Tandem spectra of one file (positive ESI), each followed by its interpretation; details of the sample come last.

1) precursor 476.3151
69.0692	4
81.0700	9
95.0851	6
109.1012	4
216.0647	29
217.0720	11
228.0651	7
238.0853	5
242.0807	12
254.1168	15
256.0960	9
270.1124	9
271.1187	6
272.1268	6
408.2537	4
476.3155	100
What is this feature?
C31H42NO3+; most likely C31H41NO3 as [M+H]+. No structure assigned. Estimated probability 0.93. Retention 973 s.
Peaks:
- m/z 69.0692 C5H9+
- m/z 81.0700 C6H9+
- m/z 95.0851 C7H11+
- m/z 109.1012 C8H13+
- m/z 216.0647 C12H10NO3+
- m/z 217.0720 C12H11NO3+•
- m/z 228.0651 C13H10NO3+
- m/z 238.0853 C15H12NO2+
- m/z 242.0807 C14H12NO3+
- m/z 254.1168 C16H16NO2+
- m/z 256.0960 C15H14NO3+
- m/z 270.1124 C16H16NO3+
- m/z 271.1187 C16H17NO3+•
- m/z 272.1268 C16H18NO3+
- m/z 408.2537 C26H34NO3+ (C5H8 lost)
- m/z 476.3155 precursor

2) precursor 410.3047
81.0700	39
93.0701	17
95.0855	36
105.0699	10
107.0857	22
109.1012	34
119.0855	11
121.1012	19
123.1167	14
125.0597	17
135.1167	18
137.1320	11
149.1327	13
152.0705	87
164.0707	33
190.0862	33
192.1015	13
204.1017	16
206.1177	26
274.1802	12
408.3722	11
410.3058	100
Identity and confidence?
C27H40NO2+; most likely C27H39NO2 as [M+H]+. No structure assigned. Estimated probability 0.91. Retention 978 s.
Peaks:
- m/z 81.0700 C6H9+
- m/z 93.0701 C7H9+
- m/z 95.0855 C7H11+
- m/z 105.0699 C8H9+
- m/z 107.0857 C8H11+
- m/z 109.1012 C8H13+
- m/z 119.0855 C9H11+
- m/z 121.1012 C9H13+
- m/z 123.1167 C9H15+
- m/z 125.0597 C7H9O2+
- m/z 135.1167 C10H15+
- m/z 137.1320 C10H17+
- m/z 149.1327 C11H17+
- m/z 152.0705 C8H10NO2+
- m/z 164.0707 C9H10NO2+
- m/z 190.0862 C11H12NO2+
- m/z 192.1015 C11H14NO2+
- m/z 204.1017 C12H14NO2+
- m/z 206.1177 C12H16NO2+
- m/z 274.1802 C17H24NO2+ (C10H16 lost)
- m/z 410.3058 precursor

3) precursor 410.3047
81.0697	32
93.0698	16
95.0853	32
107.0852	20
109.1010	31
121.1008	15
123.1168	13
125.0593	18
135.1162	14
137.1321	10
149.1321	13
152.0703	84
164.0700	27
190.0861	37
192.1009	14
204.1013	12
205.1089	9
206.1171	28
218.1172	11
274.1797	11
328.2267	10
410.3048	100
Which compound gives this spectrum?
Composition C27H40NO2+; not identified further. Estimated probability 0.99. Retention 980 s.
Peaks:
- m/z 81.0697 C6H9+
- m/z 93.0698 C7H9+
- m/z 95.0853 C7H11+
- m/z 107.0852 C8H11+
- m/z 109.1010 C8H13+
- m/z 121.1008 C9H13+
- m/z 123.1168 C9H15+
- m/z 125.0593 C7H9O2+
- m/z 135.1162 C10H15+
- m/z 137.1321 C10H17+
- m/z 149.1321 C11H17+
- m/z 152.0703 C8H10NO2+
- m/z 164.0700 C9H10NO2+
- m/z 190.0861 C11H12NO2+
- m/z 192.1009 C11H14NO2+
- m/z 204.1013 C12H14NO2+
- m/z 205.1089 C12H15NO2+•
- m/z 206.1171 C12H16NO2+
- m/z 218.1172 C13H16NO2+ (C14H24 lost)
- m/z 274.1797 C17H24NO2+ (C10H16 lost)
- m/z 328.2267 C21H30NO2+ (C6H10 lost)
- m/z 410.3048 precursor

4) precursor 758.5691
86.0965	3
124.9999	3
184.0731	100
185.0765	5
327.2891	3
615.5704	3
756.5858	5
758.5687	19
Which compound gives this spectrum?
phosphatidylcholine; PC 34:2; C42H80NO8P; [M+H]+. Retention 980 s.
Peaks:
- m/z 184.0731 C5H15NO4P+
- m/z 758.5687 precursor

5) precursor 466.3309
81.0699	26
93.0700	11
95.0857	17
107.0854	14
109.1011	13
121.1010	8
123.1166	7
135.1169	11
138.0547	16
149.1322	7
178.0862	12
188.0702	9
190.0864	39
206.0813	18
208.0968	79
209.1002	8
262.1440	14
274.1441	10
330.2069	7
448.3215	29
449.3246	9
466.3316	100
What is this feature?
Tentative composition C30H44NO3+. Estimated probability 0.81. Retention 983 s.
Peaks:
- m/z 81.0699 C6H9+
- m/z 93.0700 C7H9+
- m/z 95.0857 C7H11+
- m/z 107.0854 C8H11+
- m/z 109.1011 C8H13+
- m/z 121.1010 C9H13+
- m/z 123.1166 C9H15+
- m/z 135.1169 C10H15+
- m/z 138.0547 C7H8NO2+
- m/z 149.1322 C11H17+
- m/z 178.0862 C10H12NO2+
- m/z 188.0702 C11H10NO2+
- m/z 190.0864 C11H12NO2+
- m/z 206.0813 C11H12NO3+
- m/z 208.0968 C11H14NO3+
- m/z 262.1440 C15H20NO3+
- m/z 274.1441 C16H20NO3+ (C14H24 lost)
- m/z 330.2069 C20H28NO3+ (C10H16 lost)
- m/z 448.3215 C30H42NO2+ (H2O lost)
- m/z 466.3316 precursor

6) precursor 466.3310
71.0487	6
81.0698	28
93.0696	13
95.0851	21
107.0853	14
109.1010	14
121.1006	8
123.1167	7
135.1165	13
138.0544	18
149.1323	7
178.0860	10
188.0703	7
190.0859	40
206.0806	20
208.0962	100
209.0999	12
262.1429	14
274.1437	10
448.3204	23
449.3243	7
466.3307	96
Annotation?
Tentative composition C30H44NO3+. Estimated probability 0.81. Retention 987 s.
Peaks:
- m/z 71.0487 C4H7O+
- m/z 81.0698 C6H9+
- m/z 93.0696 C7H9+
- m/z 95.0851 C7H11+
- m/z 107.0853 C8H11+
- m/z 109.1010 C8H13+
- m/z 121.1006 C9H13+
- m/z 123.1167 C9H15+
- m/z 135.1165 C10H15+
- m/z 138.0544 C7H8NO2+
- m/z 149.1323 C11H17+
- m/z 178.0860 C10H12NO2+
- m/z 188.0703 C11H10NO2+
- m/z 190.0859 C11H12NO2+
- m/z 206.0806 C11H12NO3+
- m/z 208.0962 C11H14NO3+
- m/z 262.1429 C15H20NO3+
- m/z 274.1437 C16H20NO3+ (C14H24 lost)
- m/z 448.3204 C30H42NO2+ (H2O lost)
- m/z 466.3307 precursor

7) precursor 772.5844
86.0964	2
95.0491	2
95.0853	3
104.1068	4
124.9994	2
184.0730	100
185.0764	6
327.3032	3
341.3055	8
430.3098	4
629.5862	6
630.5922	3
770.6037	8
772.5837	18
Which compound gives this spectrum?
Composition C43H83NO8P+; not identified further. Estimated probability 1.00. Retention 988 s.
Peaks:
- m/z 104.1068 C5H14NO+
- m/z 184.0730 C5H15NO4P+
- m/z 341.3055 C21H41O3+
- m/z 629.5862 C42H77O3+ (CH6NO5P lost)
- m/z 772.5837 precursor

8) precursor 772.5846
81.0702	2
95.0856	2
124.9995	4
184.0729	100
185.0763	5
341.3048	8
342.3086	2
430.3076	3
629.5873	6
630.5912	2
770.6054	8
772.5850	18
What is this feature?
Composition C43H83NO8P+; not identified further. Estimated probability 1.00. Retention 991 s.
Peaks:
- m/z 184.0729 C5H15NO4P+
- m/z 341.3048 C21H41O3+
- m/z 629.5873 C42H77O3+ (CH6NO5P lost)
- m/z 772.5850 precursor

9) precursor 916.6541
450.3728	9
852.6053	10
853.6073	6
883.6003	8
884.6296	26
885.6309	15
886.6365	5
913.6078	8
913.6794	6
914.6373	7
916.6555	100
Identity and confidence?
Not annotated. Retention 1000 s.

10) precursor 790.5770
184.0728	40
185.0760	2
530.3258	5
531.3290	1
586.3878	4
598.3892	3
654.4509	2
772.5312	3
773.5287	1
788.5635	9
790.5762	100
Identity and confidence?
Level 3: PC O-38:7 | C46H80NO7P | [M+H]+. Sum composition; the individual chains are not resolved. Retention 1011 s.
Peaks:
- m/z 184.0728 C5H15NO4P+
- m/z 586.3878 C31H57NO7P+
- m/z 790.5762 precursor

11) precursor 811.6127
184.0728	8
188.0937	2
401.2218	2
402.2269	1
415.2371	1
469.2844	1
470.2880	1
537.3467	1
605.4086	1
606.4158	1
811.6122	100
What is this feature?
Not annotated. Retention 1012 s.

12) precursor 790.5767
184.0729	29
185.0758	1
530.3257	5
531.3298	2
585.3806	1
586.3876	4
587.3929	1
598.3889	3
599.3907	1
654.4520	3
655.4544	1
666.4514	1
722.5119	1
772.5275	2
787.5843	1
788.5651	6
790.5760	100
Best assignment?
[M+H]+ of PC O-38:7, C46H80NO7P (rule-based lipid annotation). Retention 1013 s.
Peaks:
- m/z 184.0729 C5H15NO4P+
- m/z 586.3876 C31H57NO7P+
- m/z 790.5760 precursor

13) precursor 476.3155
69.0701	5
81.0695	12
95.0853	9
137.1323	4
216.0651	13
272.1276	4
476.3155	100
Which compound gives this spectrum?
Best formula C31H41NO3 as [M+H]+; not identified further. Retention 1015 s.
Peaks:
- m/z 69.0701 C5H9+
- m/z 81.0695 C6H9+
- m/z 95.0853 C7H11+
- m/z 137.1323 C10H17+
- m/z 216.0651 C12H10NO3+
- m/z 272.1276 C16H18NO3+
- m/z 476.3155 precursor

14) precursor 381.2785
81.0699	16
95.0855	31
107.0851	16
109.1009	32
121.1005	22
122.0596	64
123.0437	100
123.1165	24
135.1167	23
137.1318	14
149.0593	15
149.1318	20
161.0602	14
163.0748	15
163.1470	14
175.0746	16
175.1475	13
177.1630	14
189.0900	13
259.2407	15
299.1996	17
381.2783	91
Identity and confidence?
Composition C26H37O2+; not identified further. Estimated probability 0.92. Retention 1016 s.
Peaks:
- m/z 81.0699 C6H9+
- m/z 95.0855 C7H11+
- m/z 107.0851 C8H11+
- m/z 109.1009 C8H13+
- m/z 121.1005 C9H13+
- m/z 123.0437 C7H7O2+
- m/z 123.1165 C9H15+
- m/z 135.1167 C10H15+
- m/z 137.1318 C10H17+
- m/z 149.0593 C9H9O2+
- m/z 149.1318 C11H17+
- m/z 161.0602 C10H9O2+
- m/z 163.0748 C10H11O2+
- m/z 163.1470 C12H19+
- m/z 175.0746 C11H11O2+
- m/z 175.1475 C13H19+
- m/z 177.1630 C13H21+
- m/z 189.0900 C12H13O2+ (C14H24 lost)
- m/z 259.2407 C19H31+ (C7H6O2 lost)
- m/z 299.1996 C20H27O2+ (C6H10 lost)
- m/z 381.2783 precursor

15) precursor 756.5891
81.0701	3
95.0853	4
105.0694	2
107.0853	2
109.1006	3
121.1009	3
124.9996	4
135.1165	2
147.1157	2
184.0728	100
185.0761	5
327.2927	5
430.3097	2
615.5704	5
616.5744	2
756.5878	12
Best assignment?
Composition C43H83NO7P+; not identified further. Estimated probability 0.93. Retention 1017 s.
Peaks:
- m/z 184.0728 C5H15NO4P+
- m/z 615.5704 C41H75O3+ (C2H8NO4P lost)
- m/z 756.5878 precursor

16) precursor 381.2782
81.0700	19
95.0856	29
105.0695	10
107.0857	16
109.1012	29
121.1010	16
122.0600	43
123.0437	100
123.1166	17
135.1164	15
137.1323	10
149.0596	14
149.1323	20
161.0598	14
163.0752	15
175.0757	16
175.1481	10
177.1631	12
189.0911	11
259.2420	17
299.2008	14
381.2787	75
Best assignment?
Composition C26H37O2+; not identified further. Class: Prenol lipids. Estimated probability 0.92. Retention 1018 s.
Peaks:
- m/z 81.0700 C6H9+
- m/z 95.0856 C7H11+
- m/z 105.0695 C8H9+
- m/z 107.0857 C8H11+
- m/z 109.1012 C8H13+
- m/z 121.1010 C9H13+
- m/z 123.0437 C7H7O2+
- m/z 123.1166 C9H15+
- m/z 135.1164 C10H15+
- m/z 137.1323 C10H17+
- m/z 149.0596 C9H9O2+
- m/z 149.1323 C11H17+
- m/z 161.0598 C10H9O2+
- m/z 163.0752 C10H11O2+
- m/z 175.0757 C11H11O2+
- m/z 175.1481 C13H19+
- m/z 177.1631 C13H21+
- m/z 189.0911 C12H13O2+ (C14H24 lost)
- m/z 259.2420 C19H31+ (C7H6O2 lost)
- m/z 299.2008 C20H27O2+ (C6H10 lost)
- m/z 381.2787 precursor

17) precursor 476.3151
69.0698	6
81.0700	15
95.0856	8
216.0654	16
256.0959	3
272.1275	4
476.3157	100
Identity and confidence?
Best formula C31H41NO3 as [M+H]+; not identified further. Retention 1018 s.
Peaks:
- m/z 69.0698 C5H9+
- m/z 81.0700 C6H9+
- m/z 95.0856 C7H11+
- m/z 216.0654 C12H10NO3+
- m/z 256.0959 C15H14NO3+
- m/z 272.1275 C16H18NO3+
- m/z 476.3157 precursor

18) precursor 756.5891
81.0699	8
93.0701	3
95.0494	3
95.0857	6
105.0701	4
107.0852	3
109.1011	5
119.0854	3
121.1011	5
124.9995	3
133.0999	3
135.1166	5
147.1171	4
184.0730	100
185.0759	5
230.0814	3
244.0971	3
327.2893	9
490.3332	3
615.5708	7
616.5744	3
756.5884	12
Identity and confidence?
Composition C43H83NO7P+; not identified further. Estimated probability 0.93. Retention 1019 s.
Peaks:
- m/z 81.0699 C6H9+
- m/z 95.0857 C7H11+
- m/z 109.1011 C8H13+
- m/z 121.1011 C9H13+
- m/z 135.1166 C10H15+
- m/z 147.1171 C11H15+
- m/z 184.0730 C5H15NO4P+
- m/z 327.2893 C20H39O3+
- m/z 615.5708 C41H75O3+ (C2H8NO4P lost)
- m/z 756.5884 precursor

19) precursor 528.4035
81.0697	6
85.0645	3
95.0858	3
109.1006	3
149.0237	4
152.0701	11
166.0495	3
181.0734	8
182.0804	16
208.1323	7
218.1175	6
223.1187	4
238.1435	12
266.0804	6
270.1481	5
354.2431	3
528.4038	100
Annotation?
Precursor ion composition C33H54NO4+; no structure assigned. Retention 1021 s.
Peaks:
- m/z 81.0697 C6H9+
- m/z 85.0645 C5H9O+
- m/z 95.0858 C7H11+
- m/z 109.1006 C8H13+
- m/z 149.0237 C8H5O3+
- m/z 152.0701 C8H10NO2+
- m/z 166.0495 C8H8NO3+
- m/z 181.0734 C9H11NO3+•
- m/z 182.0804 C9H12NO3+
- m/z 208.1323 C12H18NO2+
- m/z 218.1175 C13H16NO2+
- m/z 223.1187 C12H17NO3+•
- m/z 238.1435 C13H20NO3+
- m/z 270.1481 C17H20NO2+
- m/z 354.2431 C23H32NO2+ (C10H22O2 lost)
- m/z 528.4038 precursor

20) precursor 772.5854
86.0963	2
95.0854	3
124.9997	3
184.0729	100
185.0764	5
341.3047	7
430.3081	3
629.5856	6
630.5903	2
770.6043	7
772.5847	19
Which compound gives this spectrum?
Composition C43H83NO8P+; not identified further. Estimated probability 1.00. Retention 1021 s.
Peaks:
- m/z 184.0729 C5H15NO4P+
- m/z 341.3047 C21H41O3+
- m/z 629.5856 C42H77O3+ (CH6NO5P lost)
- m/z 772.5847 precursor

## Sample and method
Species: Ircinia (sponge)
Run details: setting: Solomon Islands; method: C18 reversed phase, positive ESI, Bruker ImpactII Qq-TOF; extract: dichloromethane-methanol (1:1); material: frozen sponge tissue
Data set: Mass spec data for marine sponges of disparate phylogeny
Tags: Marine sponge, Natural products
MassIVE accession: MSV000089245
